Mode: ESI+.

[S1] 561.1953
137.0599|5 C8H9O2+
175.0756|2 C11H11O2+
203.0527|100 C6H12NaO6+
381.1312|14 C20H22NaO6+
561.1947|44 precursor
Assignment: C26H34O12, seen as [M+Na]+. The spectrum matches Tanegoside (Not validated), O(C1OC(CO)C(O)C(O)C1O)C(c1ccc(O)c(OC)c1)C1COC(c2ccc(O)c(OC)c2)C1CO (MSI level 2). Stereochemistry is not determined. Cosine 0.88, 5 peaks. It comes off at 115 s.

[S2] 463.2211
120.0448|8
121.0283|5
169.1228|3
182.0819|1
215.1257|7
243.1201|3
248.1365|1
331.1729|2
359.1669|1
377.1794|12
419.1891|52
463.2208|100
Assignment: Not annotated. It comes off at 128 s.

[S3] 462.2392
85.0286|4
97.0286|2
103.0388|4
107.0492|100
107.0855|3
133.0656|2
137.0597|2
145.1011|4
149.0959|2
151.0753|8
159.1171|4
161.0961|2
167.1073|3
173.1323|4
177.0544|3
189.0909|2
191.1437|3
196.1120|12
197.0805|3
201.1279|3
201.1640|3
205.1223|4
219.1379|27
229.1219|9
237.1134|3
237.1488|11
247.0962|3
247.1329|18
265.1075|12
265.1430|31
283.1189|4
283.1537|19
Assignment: Unknown. It comes off at 131 s.

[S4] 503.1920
85.0286|10 C4H5O2+
97.0285|5 C5H5O2+
103.0544|13 C8H7+
105.0701|2
127.0388|4 C6H7O3+
131.0493|53 C9H7O+
133.0650|9 C9H9O+
137.0598|40 C8H9O2+
161.0597|15 C10H9O2+
163.0755|100 C10H11O2+
175.0756|21 C11H11O2+
187.0755|13 C12H11O2+
251.1072|6 C17H15O2+
279.1009|7 C18H15O3+
311.1274|11 C19H19O4+
323.1271|5 C20H19O4+
341.1392|2
Assignment: Composition C26H31O10+; not identified further. It comes off at 135 s.

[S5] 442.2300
85.0285|53 C4H5O2+
87.0440|5 C4H7O2+
95.0856|29 C7H11+
97.0285|46 C5H5O2+
99.0443|3
109.0285|5 C6H5O2+
115.0390|29 C5H7O3+
127.0390|28 C6H7O3+
131.1067|100 C7H15O2+
133.0496|33 C5H9O4+
145.0496|34 C6H9O4+
151.0393|5 C8H7O3+
163.0596|3
193.0490|2
223.0611|4 C11H11O5+
227.1278|6 C12H19O4+
241.0712|8 C11H13O6+
245.0817|2
245.1163|4
245.1386|19 C12H21O5+
259.0811|9
280.1543|2
Assignment: Ion C18H36NO11+, likely [M+NH4]+ of C18H32O11; structure open. It comes off at 137 s.

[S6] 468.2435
81.0338|2
85.0286|100 C4H5O2+
91.0391|3
93.0698|2
95.0858|5 C7H11+
97.0285|84 C5H5O2+
99.0442|4 C5H7O2+
109.0283|10 C6H5O2+
111.1167|26 C8H15+
115.0390|49 C5H7O3+
121.1014|11 C9H13+
127.0390|58 C6H7O3+
131.0491|2
133.0496|50 C5H9O4+
139.0310|15
139.1119|68 C9H15O+
145.0496|71 C6H9O4+
150.0763|3
157.1225|92 C9H17O2+
163.0604|10 C6H11O5+
193.0495|3
223.0596|10 C11H11O5+
241.0707|13 C11H13O6+
259.0810|13
295.1029|7 C11H19O9+
306.1374|8
425.3331|2
447.3461|4
448.4848|2
Assignment: Ion C20H38NO11+, likely [M+NH4]+ of C20H34O11; structure open. It comes off at 137 s.

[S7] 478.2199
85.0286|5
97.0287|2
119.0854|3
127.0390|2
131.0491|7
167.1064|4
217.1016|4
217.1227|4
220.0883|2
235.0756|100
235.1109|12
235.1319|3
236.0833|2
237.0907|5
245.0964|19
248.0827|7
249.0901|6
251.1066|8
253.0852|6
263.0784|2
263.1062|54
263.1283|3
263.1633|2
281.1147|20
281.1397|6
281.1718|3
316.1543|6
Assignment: No annotation. It comes off at 139 s.

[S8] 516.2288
81.0337|12 C5H5O+
85.0286|67 C4H5O2+
87.0078|27 C3H3O3+
97.0286|31 C5H5O2+
99.0442|10 C5H7O2+
101.0961|8 C6H13O+
105.0183|86 C3H5O4+
109.0285|28 C6H5O2+
127.0390|100 C6H7O3+
145.0496|26 C6H9O4+
159.0293|8 C6H7O5+
177.1484|26 C9H21O3+
213.0394|5 C9H9O6+
231.0499|33 C9H11O7+
249.0602|6 C9H13O8+
319.1520|6
447.3471|5
Assignment: Ion C20H38NO14+, likely [M+NH4]+ of C20H34O14; structure open. It comes off at 139 s.

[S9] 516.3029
81.0338|12 C5H5O+
85.0286|61 C4H5O2+
87.0079|29 C3H3O3+
97.0285|30 C5H5O2+
99.0442|5 C5H7O2+
101.0964|6 C6H13O+
105.0183|84 C3H5O4+
109.0285|33 C6H5O2+
117.0545|4
121.1006|3
127.0390|100 C6H7O3+
145.0494|20 C6H9O4+
157.1227|3
159.0295|5 C6H7O5+
163.0371|2
163.1010|2
177.1478|17 C9H21O3+
199.8326|3
213.0395|5 C9H9O6+
215.1080|4
231.0497|31 C9H11O7+
233.1180|13 C14H17O3+
243.1020|4 C15H15O3+
251.1852|5 C12H27O5+
273.1485|3
277.1432|3
301.1391|5
319.1530|5
516.3058|5 precursor
Assignment: Ion C22H46NO12+, likely [M+NH4]+ of C22H42O12; structure open. It comes off at 140 s.

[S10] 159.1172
81.0700|4
90.9477|3
91.0542|17 C7H7+ loss of C5H8
105.0700|3
114.0552|2
115.0539|2
117.0698|38 C9H9+ loss of C3H6
119.0857|9 C9H11+ loss of C3H4
128.9508|6
131.0856|100 C10H11+ loss of C2H4
135.9457|3
144.0939|3
146.9613|6
153.9560|2
159.1170|89 precursor
Assignment: Composition C12H15+; not identified further. May be an in-source fragment. It comes off at 142 s.

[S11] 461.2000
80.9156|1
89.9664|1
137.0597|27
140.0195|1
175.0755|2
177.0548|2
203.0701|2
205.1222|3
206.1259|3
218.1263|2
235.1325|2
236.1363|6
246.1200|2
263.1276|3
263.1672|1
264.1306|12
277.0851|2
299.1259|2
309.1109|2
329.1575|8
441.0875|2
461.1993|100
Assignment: No annotation. It comes off at 145 s.

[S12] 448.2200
85.0286|20 C4H5O2+
91.0542|6 C7H7+
97.0285|16 C5H5O2+
109.0286|2
115.0391|7 C5H7O3+
117.0699|3
119.0856|100 C9H11+
121.0286|4
127.0390|12 C6H7O3+
133.0497|8 C5H9O4+
145.0496|13 C6H9O4+
163.0600|4
187.1482|2
205.1231|4 C13H17O2+
205.1590|3
215.1067|2
223.1333|4 C13H19O3+
223.1685|3
233.1179|3
233.1535|6 C15H21O2+
241.0706|2
251.1279|8 C14H19O4+
251.1646|6 C15H23O3+
259.0821|2
269.1392|5 C14H21O5+
269.1704|3
Assignment: Ion C20H34NO10+, likely [M+NH4]+ of C20H30O10; structure open. Likely class: Organooxygen compounds. It comes off at 148 s.

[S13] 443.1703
85.0286|12 C4H5O2+
97.0286|2
107.0492|100 C7H7O+
129.0699|2
131.0492|24 C9H7O+
145.0648|38 C10H9O+
157.0652|16 C11H9O+
169.0648|12 C12H9O+
175.0760|2
235.1121|6 C17H15O+
248.0844|2
251.1068|37 C17H15O2+
263.1065|27 C18H15O2+
281.1397|8 C15H21O5+
Assignment: Composition C24H27O8+; not identified further. It comes off at 150 s.
Chance of each structure for C24H28O9 [M+H-H2O]+: OCC=Cc1ccc2c(c1)C(CO)C(c1ccc(OC3OC(CO)C(O)C(O)C3O)cc1)O2 (in silico), p=13%; none of these, p=87%

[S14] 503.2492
85.0287|5 C4H5O2+
107.0857|7 C8H11+
109.0649|4
109.1012|2
121.1012|5 C9H13+
127.0392|2
131.0703|9 C6H11O3+
132.0737|3
133.1012|100 C10H13+
135.0806|6 C9H11O+
137.0961|41 C9H13O+
147.1168|2
149.0963|2
149.1326|11 C11H17+
151.1120|5 C10H15O+
163.1485|3
165.1276|12 C11H17O+
173.1326|7 C13H17+
191.1431|62 C13H19O+
209.1538|87 C13H21O2+
371.2070|3
Assignment: Composition C24H39O11+; not identified further. Likely class: Fatty Acyls. It comes off at 150 s.

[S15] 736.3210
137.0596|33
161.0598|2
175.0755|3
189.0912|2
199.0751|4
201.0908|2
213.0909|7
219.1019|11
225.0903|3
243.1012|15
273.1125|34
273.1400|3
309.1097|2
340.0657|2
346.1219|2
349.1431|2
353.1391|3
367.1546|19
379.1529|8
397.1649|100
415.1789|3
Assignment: Unknown. It comes off at 151 s.

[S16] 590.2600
85.0286|5 C4H5O2+
91.0542|6 C7H7+
97.0285|4 C5H5O2+
103.0544|15 C8H7+
105.0699|15 C8H9+
119.0493|15 C8H7O+
127.0394|4 C6H7O3+
131.0493|100 C9H7O+
133.0646|17 C9H9O+
137.0599|23 C8H9O2+
147.0441|8 C9H7O2+
151.0760|7 C9H11O2+
153.0549|4
161.0599|68 C10H9O2+
163.0753|53 C10H11O2+
175.0753|14 C11H11O2+
179.0694|4
187.0755|31 C12H11O2+
205.0864|5 C12H13O3+
217.0859|4 C13H13O3+
231.1018|17 C14H15O3+
231.1388|7 C15H19O2+
261.0901|4
279.0989|5
302.9978|4
309.1122|8 C19H17O4+
311.1273|4 C19H19O4+
327.1244|24 C19H19O5+
418.1153|4 C20H20NO9+
433.5220|4
Assignment: Ion C30H40NO11+, likely [M+NH4]+ of C30H36O11; structure open. It comes off at 154 s.
Chance of each structure for C30H36O11 [M+NH4]+: COc1cc(C(O)C(CO)Oc2ccc(C(O)C(CO)Oc3ccc(C=CCO)cc3OC)cc2OC)ccc1O (in silico), p=12%; none of these, p=88%

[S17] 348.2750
79.0545|3
81.0700|5 C6H9+
93.0701|10 C7H9+
95.0856|8 C7H11+
107.0856|9 C8H11+
109.0647|2
109.1012|3
119.0857|2
121.0647|3
121.1015|10 C9H13+
123.1168|2
131.0854|3
133.1010|3
135.1165|4
145.1013|2
147.1178|2
157.1023|3
159.1172|3
242.9454|2
258.2214|2
267.1241|3
274.7389|2
276.2328|2
294.2425|12 C18H32NO2+ loss of 3 H2O
295.1191|2
312.2535|23 C18H34NO3+ loss of 2 H2O
330.1363|3
330.2642|100 C18H36NO4+ loss of H2O
Assignment: Ion C18H38NO5+, likely [M+H]+ of C18H37NO5; structure open. It comes off at 155 s.

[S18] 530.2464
81.0336|8 C5H5O+
85.0286|72 C4H5O2+
87.0078|23 C3H3O3+
97.0285|41 C5H5O2+
99.0443|15 C5H7O2+
105.0183|85 C3H5O4+
109.0285|35 C6H5O2+
127.0391|100 C6H7O3+
145.0496|41 C6H9O4+
157.1013|3
159.0288|11 C6H7O5+
163.0607|2
165.0534|2
171.1376|3
189.0394|3
213.0409|4
225.1655|2
231.0500|37 C9H11O7+
232.0427|2
238.0122|2
247.1324|4
249.0613|4 C9H13O8+
253.0712|3
287.1642|3
287.2014|3
305.1763|4
315.1571|3
333.1696|9 C19H25O5+
351.1798|3
Assignment: Ion C21H40NO14+, likely [M+NH4]+ of C21H36O14; structure open. It comes off at 155 s.

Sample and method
Source: Cucumis melo
Acquired on: Q Exactive
Material: root
Treatment: Pseudomonas 1606 and 3610 together
Data set: bacterized plants
